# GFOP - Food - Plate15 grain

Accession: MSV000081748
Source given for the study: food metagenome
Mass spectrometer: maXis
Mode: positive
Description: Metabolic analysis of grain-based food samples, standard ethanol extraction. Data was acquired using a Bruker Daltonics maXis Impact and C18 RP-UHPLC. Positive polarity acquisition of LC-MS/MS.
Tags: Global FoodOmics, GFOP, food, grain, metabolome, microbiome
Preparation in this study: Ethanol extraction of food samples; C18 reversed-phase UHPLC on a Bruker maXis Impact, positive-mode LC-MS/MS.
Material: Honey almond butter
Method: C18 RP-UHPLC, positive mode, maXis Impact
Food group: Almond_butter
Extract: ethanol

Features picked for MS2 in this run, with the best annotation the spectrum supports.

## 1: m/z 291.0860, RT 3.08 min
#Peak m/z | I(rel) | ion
111.043 | 40 | C6H7O2+
119.048 | 53 | C8H7O+
123.044 | 593 | C7H7O2+
124.047 | 52 | 
139.039 | 999 | C7H7O3+
140.044 | 63 | 
143.049 | 56 | C10H7O+
147.043 | 255 | C9H7O2+
161.059 | 148 | C10H9O2+
165.054 | 80 | C9H9O3+
179.071 | 43 | C10H11O3+
189.053 | 40 | C11H9O3+
207.065 | 136 | C11H11O4+ (C4H4O2 lost)
Assignment: C15H14O6, seen as [M+H]+. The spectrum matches epicatechin, Oc1cc(O)c2c(c1)OC(c1ccc(O)c(O)c1)C(O)C2 (MSI level 2). Could also be 3`,4,4`,5,7-Pentahydroxyflavan (Oc1cc(O)c2c(c1)OC(c1ccc(O)c(O)c1)CC2O). Compound class: Phenylpropanoids and polyketides > Flavonoids.

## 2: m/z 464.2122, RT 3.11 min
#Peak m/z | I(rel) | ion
85.027 | 386 | C4H5O2+
97.029 | 227 | C5H5O2+
99.044 | 97 | C5H7O2+
105.070 | 71 | C8H9+
109.027 | 99 | C6H5O2+
115.037 | 70 | 
127.038 | 597 | C6H7O3+
128.042 | 82 | 
145.049 | 999 | C6H9O4+
146.053 | 143 | 
163.059 | 168 | C6H11O5+
243.067 | 120 | 
Assignment: C20H34NO11+; most likely C20H30O11 as [M+NH4]+. No structure assigned. Likely class: Organooxygen compounds. Confidence 0.97.
Candidates for C20H30O11 [M+NH4]+, with the chance of each: OCC1OC(OCC2OC(OCCc3ccccc3)C(O)C(O)C2O)C(O)C(O)C1O: 0.13 | Phenethyl sophoroside, OCC1OC(OC2C(OCCc3ccccc3)OC(CO)C(O)C2O)C(O)C(O)C1O: 0.07 | something else: 0.80

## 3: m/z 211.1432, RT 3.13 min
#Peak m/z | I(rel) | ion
121.077 | 84 | C7H9N2+ (C4H10O2 lost)
122.082 | 178 | 
135.089 | 165 | 
136.098 | 499 | 
137.106 | 999 | C8H13N2+ (C3H6O2 lost)
138.107 | 72 | 
146.082 | 68 | 
148.096 | 70 | 
149.107 | 264 | C9H13N2+ (C2H6O2 lost)
150.114 | 201 | 
159.088 | 106 | 
160.100 | 274 | 
161.107 | 268 | C10H13N2+ (CH6O2 lost)
163.121 | 93 | C10H15N2+ (CH4O2 lost)
173.106 | 72 | 
175.123 | 263 | C11H15N2+ (2 H2O lost)
193.132 | 266 | C11H17N2O+ (H2O lost)
211.144 | 155 | C11H19N2O2+ precursor
Assignment: C11H19N2O2+; most likely C11H18N2O2 as [M+H]+. No structure assigned. Likely class: Diazines. Confidence 0.99.

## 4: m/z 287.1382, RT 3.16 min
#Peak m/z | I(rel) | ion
181.077 | 88 | C12H9N2+
182.080 | 163 | C9H12NO3+
183.091 | 56 | C12H11N2+
193.072 | 114 | 
195.093 | 110 | C13H11N2+ (C3H8O3 lost)
206.088 | 114 | 
207.090 | 131 | C14H11N2+ (C2H8O3 lost)
208.099 | 355 | 
209.107 | 283 | C14H13N2+ (C2H6O3 lost)
219.090 | 110 | C15H11N2+ (CH8O3 lost)
223.122 | 54 | C15H15N2+ (CH2O2 + H2O lost)
233.107 | 222 | C16H13N2+ (3 H2O lost)
251.118 | 196 | C16H15N2O+ (2 H2O lost)
252.119 | 56 | 
269.128 | 999 | C16H17N2O2+ (H2O lost)
270.129 | 140 | 
285.122 | 46 | 
287.140 | 118 | C16H19N2O3+ precursor
Assignment: C16H19N2O3+; most likely C16H18N2O3 as [M+H]+. No structure assigned. Likely class: Harmala alkaloids. Confidence 1.00.
Candidates for C16H18N2O3 [M+H]+, with the chance of each: 5-(9H-pyrido[3,4-b]indol-1-yl)pentane-1,2,5-triol, OCC(O)CCC(O)c1nccc2c1[nH]c1ccccc12 (in silico): 0.07 | CC(C(O)CO)C(O)c1nccc2c1[nH]c1ccccc12 (in silico): 0.05 | OCC(O)C(O)CCc1nccc2c1[nH]c1ccccc12 (in silico): 0.03 | something else: 0.85

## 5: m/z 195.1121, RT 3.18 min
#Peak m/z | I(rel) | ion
107.060 | 83 | C6H7N2+ (C4H8O2 lost)
108.067 | 46 | 
121.075 | 103 | C7H9N2+ (C3H6O2 lost)
122.083 | 230 | 
123.091 | 353 | C7H11N2+ (C3H4O2 lost)
135.090 | 124 | C8H11N2+ (C2H4O2 lost)
136.099 | 93 | 
139.088 | 48 | 
149.106 | 999 | C9H13N2+ (CH2O2 lost)
150.111 | 110 | 
177.103 | 64 | 
195.112 | 65 | C10H15N2O2+ precursor
Assignment: C10H15N2O2+; most likely C10H14N2O2 as [M+H]+. No structure assigned. Likely class: Diazines. Confidence 0.96.
Candidates for C10H14N2O2 [M+H]+, with the chance of each: 4-(5,6-dimethylpyrazin-2-yl)butanoic acid, Cc1ncc(CCCC(=O)O)nc1C: 0.10 | Cc1cnc(C)c(CCCC(=O)O)n1 (in silico): 0.07 | Cc1cnc(CCCC(=O)O)c(C)n1 (in silico): 0.04 | something else: 0.79

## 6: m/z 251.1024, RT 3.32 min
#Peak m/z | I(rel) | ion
94.028 | 34 | 
135.090 | 37 | 
145.075 | 172 | C9H9N2+
146.082 | 187 | 
147.088 | 35 | 
163.086 | 167 | C9H11N2O+ (C3H4O3 lost)
191.080 | 173 | C10H11N2O2+ (C2H4O2 lost)
209.091 | 999 | C10H13N2O3+ (C2H2O lost)
210.095 | 85 | 
219.076 | 110 | C11H11N2O3+ (CH4O lost)
237.086 | 254 | C11H13N2O4+ (CH2 lost)
238.092 | 31 | 
Assignment: C12H15N2O4+; most likely C12H14N2O4 as [M+H]+. No structure assigned. Confidence 0.99.
Candidates for C12H14N2O4 [M+H]+, with the chance of each: COC(=O)c1cc(N2CCCC2C(=O)O)ccn1: 0.17 | COC(=O)c1ccc(N2CCCC2C(=O)O)cn1 (in silico): 0.13 | something else: 0.70

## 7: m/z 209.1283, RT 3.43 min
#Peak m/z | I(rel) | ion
122.084 | 35 | 
135.091 | 175 | C8H11N2+ (C3H6O2 lost)
136.098 | 44 | 
137.107 | 54 | C8H13N2+ (C3H4O2 lost)
146.083 | 101 | 
149.106 | 360 | C9H13N2+ (C2H4O2 lost)
150.114 | 186 | 
161.107 | 999 | C10H13N2+ (CH4O2 lost)
162.110 | 100 | 
163.085 | 34 | 
163.123 | 32 | 
179.117 | 66 | C10H15N2O+ (CH2O lost)
195.088 | 33 | 
209.127 | 83 | C11H17N2O2+ precursor
Assignment: Ion formula C11H17N2O2+; adduct and structure open. Confidence 0.99.

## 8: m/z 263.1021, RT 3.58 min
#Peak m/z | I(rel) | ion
103.054 | 54 | C8H7+
111.043 | 94 | C6H7O2+
115.056 | 96 | 
130.064 | 630 | C9H8N+
131.050 | 104 | C9H7O+
131.072 | 72 | 
140.048 | 53 | C10H6N+
143.048 | 69 | C10H7O+
157.054 | 52 | 
158.060 | 611 | C10H8NO+
159.063 | 67 | 
172.097 | 54 | 
186.054 | 999 | C11H8NO2+ (C2H7NO2 lost)
187.058 | 230 | 
214.048 | 52 | C12H8NO3+ (CH7NO lost)
227.118 | 68 | 
232.063 | 65 | 
245.126 | 69 | 
Assignment: Tentative composition C13H15N2O4+. Confidence 0.67.

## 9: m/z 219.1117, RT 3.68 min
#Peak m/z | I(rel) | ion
117.057 | 118 | 
121.075 | 247 | C7H9N2+ (C5H6O2 lost)
122.083 | 107 | 
129.069 | 97 | C10H9+ (C2H6N2O2 lost)
132.081 | 161 | C9H10N+ (C3H5NO2 lost)
133.074 | 84 | C8H9N2+ (C4H6O2 lost)
145.073 | 117 | 
146.078 | 131 | 
147.092 | 110 | C9H11N2+ (C3H4O2 lost)
157.075 | 133 | C10H9N2+ (C2H6O2 lost)
158.082 | 204 | 
159.091 | 174 | C10H11N2+ (C2H4O2 lost)
173.107 | 999 | C11H13N2+ (CH2O2 lost)
174.066 | 95 | 
174.110 | 115 | 
186.067 | 82 | 
201.102 | 852 | C12H13N2O+ (H2O lost)
202.107 | 134 | 
Assignment: C12H15N2O2+; most likely C12H14N2O2 as [M+H]+. No structure assigned. Confidence 0.97.
Candidates for C12H14N2O2 [M+H]+, with the chance of each: [5-[(3,6-dimethylpyrazin-2-yl)methyl]furan-2-yl]methanol, Cc1cnc(C)c(Cc2ccc(CO)o2)n1: 0.06 | [5-[(3,5-dimethylpyrazin-2-yl)methyl]furan-2-yl]methanol, Cc1cnc(Cc2ccc(CO)o2)c(C)n1: 0.05 | something else: 0.89

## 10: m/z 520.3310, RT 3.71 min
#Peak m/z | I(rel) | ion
89.060 | 344 | C4H9O2+
133.086 | 999 | C6H13O3+
134.090 | 138 | 
177.090 | 99 | 
177.112 | 303 | C8H17O4+
178.112 | 115 | 
219.101 | 609 | 
503.312 | 224 | 
517.229 | 163 | 
Assignment: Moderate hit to undecaethylene glycol, OCCOCCOCCOCCOCCOCCOCCOCCOCCOCCOCCO; C22H46O12 as [M+NH4]+. The formula is firmer than the structure. (Organooxygen compounds)

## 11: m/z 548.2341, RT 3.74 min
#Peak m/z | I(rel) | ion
85.027 | 44 | C4H5O2+
127.037 | 55 | 
133.028 | 36 | 
145.050 | 111 | C6H9O4+
151.039 | 505 | C8H7O3+
152.042 | 39 | 
189.092 | 148 | C12H13O2+
190.094 | 32 | 
207.101 | 999 | C12H15O3+
208.103 | 132 | 
Assignment: C24H38NO13+; most likely C24H34O13 as [M+NH4]+. No structure assigned. Confidence 0.99.

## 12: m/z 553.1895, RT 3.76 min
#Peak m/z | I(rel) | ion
113.097 | 51 | C7H13O+
119.088 | 56 | 
127.035 | 66 | C4H8NaO3+
133.101 | 133 | C10H13+
135.113 | 45 | 
145.049 | 60 | C6H9O4+
175.147 | 221 | C13H19+
176.151 | 46 | 
191.037 | 54 | 
193.159 | 66 | C13H21O+
347.092 | 64 | C12H20NaO10+
348.105 | 54 | 
551.243 | 49 | 
553.189 | 999 | C24H34NaO13+ precursor
Assignment: C24H34NaO13+; most likely C24H34O13 as [M+Na]+. No structure assigned. This ion alone may not settle the call. Confidence 0.93.
